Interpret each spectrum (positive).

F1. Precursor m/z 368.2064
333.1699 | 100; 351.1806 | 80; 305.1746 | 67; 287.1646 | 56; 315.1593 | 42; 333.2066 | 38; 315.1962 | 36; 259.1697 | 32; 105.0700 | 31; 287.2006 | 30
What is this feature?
Ion C19H30NO6+, likely [M+NH4]+ of C19H26O6; structure open. RT = 481 s.
Assigned peaks: 351.1806 C19H27O6+ (loss of NH3); 333.1699 C19H25O5+ (loss of H2O + NH3); 315.1593 C19H23O4+ (loss of 2 H2O + NH3); 305.1746 C18H25O4+ (loss of CH5NO2); 287.1646 C18H23O3+ (loss of CH7NO3); 259.1697 C17H23O2+; 105.0700 C8H9+

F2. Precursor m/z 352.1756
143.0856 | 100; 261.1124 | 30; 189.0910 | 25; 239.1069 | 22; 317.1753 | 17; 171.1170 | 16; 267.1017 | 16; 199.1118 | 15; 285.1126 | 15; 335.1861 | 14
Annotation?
Ion C18H26NO6+, likely [M+NH4]+ of C18H22O6; structure open. RT = 473 s.
Assigned peaks: 285.1126 C17H17O4+ (loss of CH9NO2); 267.1017 C17H15O3+ (loss of CH11NO3); 261.1124 C15H17O4+ (loss of C3H9NO2); 239.1069 C16H15O2+; 199.1118 C14H15O+; 189.0910 C12H13O2+; 171.1170 C13H15+; 143.0856 C11H11+

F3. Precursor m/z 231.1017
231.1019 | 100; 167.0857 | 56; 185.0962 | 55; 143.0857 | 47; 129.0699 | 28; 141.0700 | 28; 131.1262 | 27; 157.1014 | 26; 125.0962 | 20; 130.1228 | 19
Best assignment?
Composition C14H15O3+; not identified further. RT = 494 s.
Assigned peaks: 231.1019 precursor; 185.0962 C13H13O+ (loss of CH2O2); 167.0857 C13H11+ (loss of CH2O2 + H2O); 157.1014 C12H13+ (loss of C2H2O3); 143.0857 C11H11+ (loss of C3H4O3); 141.0700 C11H9+ (loss of C3H6O3); 129.0699 C10H9+

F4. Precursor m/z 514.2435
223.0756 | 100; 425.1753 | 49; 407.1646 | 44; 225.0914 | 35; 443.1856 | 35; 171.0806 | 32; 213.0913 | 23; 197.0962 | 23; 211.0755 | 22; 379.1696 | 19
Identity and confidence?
Ion C28H36NO8+, likely [M+NH4]+ of C28H32O8; structure open. RT = 487 s.
Assigned peaks: 443.1856 C28H27O5+ (loss of H9NO3); 425.1753 C28H25O4+ (loss of H11NO4); 379.1696 C27H23O2+; 225.0914 C15H13O2+; 223.0756 C15H11O2+; 213.0913 C14H13O2+; 211.0755 C14H11O2+; 197.0962 C14H13O+; 171.0806 C12H11O+

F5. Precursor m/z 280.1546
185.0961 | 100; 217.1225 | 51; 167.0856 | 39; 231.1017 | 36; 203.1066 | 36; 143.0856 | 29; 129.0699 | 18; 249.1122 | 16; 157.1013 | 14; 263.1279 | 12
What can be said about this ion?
Composition C15H22NO4+; not identified further. RT = 491 s.
Assigned peaks: 263.1279 C15H19O4+ (loss of NH3); 249.1122 C14H17O4+ (loss of CH5N); 231.1017 C14H15O3+ (loss of CH7NO); 217.1225 C14H17O2+ (loss of CH5NO2); 203.1066 C13H15O2+ (loss of C2H7NO2); 185.0961 C13H13O+ (loss of C2H9NO3); 167.0856 C13H11+; 157.1013 C12H13+; 143.0856 C11H11+; 129.0699 C10H9+

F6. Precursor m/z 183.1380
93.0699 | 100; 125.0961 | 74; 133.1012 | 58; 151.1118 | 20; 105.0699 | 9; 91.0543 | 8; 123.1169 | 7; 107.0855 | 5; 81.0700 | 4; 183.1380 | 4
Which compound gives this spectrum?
Composition C11H19O2+; not identified further. RT = 498 s.
Assigned peaks: 183.1380 precursor; 151.1118 C10H15O+ (loss of CH4O); 133.1012 C10H13+ (loss of CH6O2); 125.0961 C8H13O+ (loss of C3H6O); 123.1169 C9H15+ (loss of C2H4O2); 107.0855 C8H11+ (loss of C3H8O2); 105.0699 C8H9+ (loss of C3H10O2); 93.0699 C7H9+ (loss of C4H10O2); 91.0543 C7H7+ (loss of C4H12O2); 81.0700 C6H9+

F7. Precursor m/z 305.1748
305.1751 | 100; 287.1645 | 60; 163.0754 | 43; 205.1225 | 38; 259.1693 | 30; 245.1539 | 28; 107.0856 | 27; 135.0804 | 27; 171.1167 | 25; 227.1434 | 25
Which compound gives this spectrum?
Composition C18H25O4+; not identified further. RT = 489 s.
Assigned peaks: 305.1751 precursor; 287.1645 C18H23O3+ (loss of H2O); 259.1693 C17H23O2+ (loss of CH2O2); 245.1539 C16H21O2+ (loss of C2H4O2); 227.1434 C16H19O+ (loss of C2H6O3); 205.1225 C13H17O2+; 171.1167 C13H15+; 163.0754 C10H11O2+; 135.0804 C9H11O+; 107.0856 C8H11+

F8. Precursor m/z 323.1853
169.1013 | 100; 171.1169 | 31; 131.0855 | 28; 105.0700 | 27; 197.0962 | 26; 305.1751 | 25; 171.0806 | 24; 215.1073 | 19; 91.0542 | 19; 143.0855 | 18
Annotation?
Composition C18H27O5+; not identified further. RT = 476 s.
Assigned peaks: 305.1751 C18H25O4+ (loss of H2O); 171.1169 C13H15+; 171.0806 C12H11O+; 169.1013 C13H13+; 143.0855 C11H11+; 131.0855 C10H11+; 105.0700 C8H9+; 91.0542 C7H7+

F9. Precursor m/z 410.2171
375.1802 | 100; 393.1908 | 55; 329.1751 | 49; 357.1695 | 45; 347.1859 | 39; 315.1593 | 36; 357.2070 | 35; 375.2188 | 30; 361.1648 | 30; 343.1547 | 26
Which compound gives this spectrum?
Ion C21H32NO7+, likely [M+NH4]+ of C21H28O7; structure open. RT = 473 s.
Assigned peaks: 393.1908 C21H29O7+ (loss of NH3); 375.1802 C21H27O6+ (loss of H2O + NH3); 361.1648 C20H25O6+ (loss of CH7NO); 357.1695 C21H25O5+ (loss of 2 H2O + NH3); 347.1859 C20H27O5+ (loss of CH5NO2); 343.1547 C20H23O5+ (loss of CH9NO2); 329.1751 C20H25O4+ (loss of CH7NO3); 315.1593 C19H23O4+ (loss of C2H9NO3)

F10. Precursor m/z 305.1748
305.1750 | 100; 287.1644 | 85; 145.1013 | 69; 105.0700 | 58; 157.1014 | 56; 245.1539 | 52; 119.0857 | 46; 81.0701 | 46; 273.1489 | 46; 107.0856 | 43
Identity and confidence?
Composition C18H25O4+; not identified further. RT = 496 s.
Assigned peaks: 305.1750 precursor; 287.1644 C18H23O3+ (loss of H2O); 273.1489 C17H21O3+ (loss of CH4O); 245.1539 C16H21O2+ (loss of C2H4O2); 157.1014 C12H13+; 145.1013 C11H13+; 119.0857 C9H11+; 107.0856 C8H11+; 105.0700 C8H9+; 81.0701 C6H9+

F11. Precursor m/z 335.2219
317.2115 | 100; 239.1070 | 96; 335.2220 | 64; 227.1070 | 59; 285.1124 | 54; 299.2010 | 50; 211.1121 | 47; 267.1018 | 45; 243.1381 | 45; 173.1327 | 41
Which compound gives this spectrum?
Composition C20H31O4+; not identified further. RT = 495 s.
Assigned peaks: 335.2220 precursor; 317.2115 C20H29O3+ (loss of H2O); 299.2010 C20H27O2+ (loss of 2 H2O); 173.1327 C13H17+

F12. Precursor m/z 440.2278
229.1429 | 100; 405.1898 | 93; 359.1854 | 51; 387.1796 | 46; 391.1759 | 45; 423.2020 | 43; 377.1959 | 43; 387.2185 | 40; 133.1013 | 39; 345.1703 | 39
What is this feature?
Ion C22H34NO8+, likely [M+NH4]+ of C22H30O8; structure open. RT = 474 s.
Assigned peaks: 423.2020 C22H31O8+ (loss of NH3); 391.1759 C21H27O7+ (loss of CH7NO); 387.1796 C22H27O6+ (loss of 2 H2O + NH3); 377.1959 C21H29O6+ (loss of CH5NO2); 359.1854 C21H27O5+ (loss of CH7NO3); 345.1703 C20H25O5+ (loss of C2H9NO3); 229.1429 C12H21O4+; 133.1013 C10H13+

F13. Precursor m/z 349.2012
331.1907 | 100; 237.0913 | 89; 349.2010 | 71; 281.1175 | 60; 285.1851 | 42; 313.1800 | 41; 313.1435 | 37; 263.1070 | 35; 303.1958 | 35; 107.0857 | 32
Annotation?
Composition C20H29O5+; not identified further. RT = 473 s.
Assigned peaks: 349.2010 precursor; 331.1907 C20H27O4+ (loss of H2O); 313.1800 C20H25O3+ (loss of 2 H2O); 303.1958 C19H27O3+ (loss of CH2O2); 285.1851 C19H25O2+ (loss of CH2O2 + H2O); 107.0857 C8H11+

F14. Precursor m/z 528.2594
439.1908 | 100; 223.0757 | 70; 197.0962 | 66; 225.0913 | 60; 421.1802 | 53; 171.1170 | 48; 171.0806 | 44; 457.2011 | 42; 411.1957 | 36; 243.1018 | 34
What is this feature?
Composition C29H38NO8+; not identified further. RT = 481 s.
Assigned peaks: 457.2011 C29H29O5+ (loss of H9NO3); 439.1908 C29H27O4+ (loss of H11NO4); 411.1957 C28H27O3+; 243.1018 C15H15O3+; 225.0913 C15H13O2+; 223.0757 C15H11O2+; 197.0962 C14H13O+; 171.1170 C13H15+; 171.0806 C12H11O+

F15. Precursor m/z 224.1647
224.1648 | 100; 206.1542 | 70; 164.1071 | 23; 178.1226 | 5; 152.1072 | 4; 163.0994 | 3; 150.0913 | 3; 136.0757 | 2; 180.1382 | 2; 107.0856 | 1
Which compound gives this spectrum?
Ion C13H22NO2+, likely [M+H]+ of C13H21NO2; structure open. RT = 491 s.
Assigned peaks: 224.1648 precursor; 206.1542 C13H20NO+ (loss of H2O); 178.1226 C11H16NO+ (loss of C2H6O); 164.1071 C10H14NO+ (loss of C3H8O); 152.1072 C9H14NO+ (loss of C4H8O); 150.0913 C9H12NO+ (loss of C4H10O)

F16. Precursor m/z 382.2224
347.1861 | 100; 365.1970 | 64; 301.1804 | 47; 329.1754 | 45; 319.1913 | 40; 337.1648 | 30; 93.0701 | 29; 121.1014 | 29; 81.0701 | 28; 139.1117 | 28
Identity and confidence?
Ion C20H32NO6+, likely [M+NH4]+ of C20H28O6; structure open. RT = 498 s.
Assigned peaks: 365.1970 C20H29O6+ (loss of NH3); 347.1861 C20H27O5+ (loss of H2O + NH3); 337.1648 C18H25O6+ (loss of C2H7N); 329.1754 C20H25O4+ (loss of 2 H2O + NH3); 319.1913 C19H27O4+ (loss of CH5NO2); 301.1804 C19H25O3+ (loss of CH7NO3); 139.1117 C9H15O+; 121.1014 C9H13+; 93.0701 C7H9+; 81.0701 C6H9+

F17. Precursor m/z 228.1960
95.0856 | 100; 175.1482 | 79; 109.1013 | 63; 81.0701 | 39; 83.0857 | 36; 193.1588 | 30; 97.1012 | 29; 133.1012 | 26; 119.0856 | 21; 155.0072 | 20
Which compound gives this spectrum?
Composition C13H26NO2+; not identified further. Likely class: Fatty Acyls. RT = 494 s.
Assigned peaks: 193.1588 C13H21O+ (loss of H2O + NH3); 175.1482 C13H19+ (loss of 2 H2O + NH3); 133.1012 C10H13+ (loss of C3H13NO2); 119.0856 C9H11+; 109.1013 C8H13+; 97.1012 C7H13+; 95.0856 C7H11+; 83.0857 C6H11+; 81.0701 C6H9+

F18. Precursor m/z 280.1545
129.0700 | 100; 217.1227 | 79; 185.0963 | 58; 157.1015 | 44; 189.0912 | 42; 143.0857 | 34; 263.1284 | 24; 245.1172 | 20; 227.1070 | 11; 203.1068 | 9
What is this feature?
Ion C15H22NO4+, likely [M+NH4]+ of C15H18O4; structure open. RT = 484 s.
Assigned peaks: 263.1284 C15H19O4+ (loss of NH3); 245.1172 C15H17O3+ (loss of H2O + NH3); 227.1070 C15H15O2+ (loss of 2 H2O + NH3); 217.1227 C14H17O2+ (loss of CH5NO2); 203.1068 C13H15O2+ (loss of C2H7NO2); 189.0912 C12H13O2+ (loss of C3H9NO2); 185.0963 C13H13O+ (loss of C2H9NO3); 157.1015 C12H13+; 143.0857 C11H11+; 129.0700 C10H9+

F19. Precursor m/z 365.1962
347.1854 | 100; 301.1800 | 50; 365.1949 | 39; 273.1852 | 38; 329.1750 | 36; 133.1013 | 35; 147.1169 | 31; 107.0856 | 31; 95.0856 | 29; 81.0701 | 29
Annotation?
Composition C20H29O6+; not identified further. RT = 492 s.
Assigned peaks: 365.1949 precursor; 347.1854 C20H27O5+ (loss of H2O); 329.1750 C20H25O4+ (loss of 2 H2O); 301.1800 C19H25O3+ (loss of CH2O2 + H2O); 273.1852 C18H25O2+ (loss of C2H4O4); 147.1169 C11H15+; 133.1013 C10H13+; 107.0856 C8H11+; 95.0856 C7H11+; 81.0701 C6H9+

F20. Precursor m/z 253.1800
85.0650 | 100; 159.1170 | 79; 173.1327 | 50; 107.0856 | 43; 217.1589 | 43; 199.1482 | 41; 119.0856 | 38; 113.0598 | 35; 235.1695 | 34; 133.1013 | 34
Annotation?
Composition C15H25O3+; not identified further. RT = 492 s.
Assigned peaks: 235.1695 C15H23O2+ (loss of H2O); 217.1589 C15H21O+ (loss of 2 H2O); 199.1482 C15H19+ (loss of 3 H2O); 173.1327 C13H17+ (loss of C2H8O3); 159.1170 C12H15+ (loss of C3H10O3); 133.1013 C10H13+; 119.0856 C9H11+; 113.0598 C6H9O2+; 107.0856 C8H11+; 85.0650 C5H9O+

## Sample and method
Source given for the study: environmental samples
MS platform: Q Exactive
Study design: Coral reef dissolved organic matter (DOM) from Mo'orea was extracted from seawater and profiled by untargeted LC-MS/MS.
Material: seawater DOM (PPL extract)
Setting: coral reef, Mo'orea
Method: Q Exactive LC-MS/MS, PPL extract
Title: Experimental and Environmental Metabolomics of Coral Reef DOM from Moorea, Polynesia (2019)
